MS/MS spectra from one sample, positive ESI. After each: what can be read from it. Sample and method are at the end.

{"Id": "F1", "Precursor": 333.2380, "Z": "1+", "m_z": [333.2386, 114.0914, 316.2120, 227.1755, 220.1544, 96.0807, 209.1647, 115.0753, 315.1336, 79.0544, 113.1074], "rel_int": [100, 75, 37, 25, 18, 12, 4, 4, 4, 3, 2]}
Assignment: Fragments: 316.2120 C16H30NO5+, 227.1755 C12H23N2O2+, 220.1544 C10H22NO4+, 114.0914 C6H12NO+. C16H33N2O5+; most likely C16H32N2O5 as [M+H]+. No structure assigned. RT 155 s.
Ranked candidates for C16H32N2O5 [M+H]+: NCCCCCC(=O)NCCCCCC(=O)OCCOCCO (in silico), p=0.21; none of these, p=0.79

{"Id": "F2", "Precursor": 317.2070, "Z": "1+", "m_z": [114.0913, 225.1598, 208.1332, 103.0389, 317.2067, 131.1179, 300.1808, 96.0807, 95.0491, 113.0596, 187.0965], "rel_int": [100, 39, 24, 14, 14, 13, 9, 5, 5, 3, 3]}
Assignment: Fragment formulas: 300.1808 C15H26NO5+, 225.1598 C12H21N2O2+, 208.1332 C12H18NO2+, 131.1179 C6H15N2O+, 114.0913 C6H12NO+, 103.0389 C4H7O3+. C15H29N2O5+; most likely C15H28N2O5 as [M+H]+. No structure assigned. RT 154 s.

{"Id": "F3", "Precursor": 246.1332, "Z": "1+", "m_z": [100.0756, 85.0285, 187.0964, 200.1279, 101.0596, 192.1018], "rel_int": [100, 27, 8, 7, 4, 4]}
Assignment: Peaks explained: 200.1279 C10H18NO3+, 192.1018 C11H14NO2+, 187.0964 C9H15O4+, 101.0596 C5H9O2+, 100.0756 C5H10NO+, 85.0285 C4H5O2+. Composition C11H20NO5+; not identified further. RT 154 s.

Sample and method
Source given for the study: environmental samples
Instrument: Q Exactive
Method: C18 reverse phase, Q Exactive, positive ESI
Extract: solid phase extraction (PPL), methanol
Material: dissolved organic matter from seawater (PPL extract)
Title: Lab ETNP 2017 and 2018
Keywords: DOM, marine metabolomes
Repository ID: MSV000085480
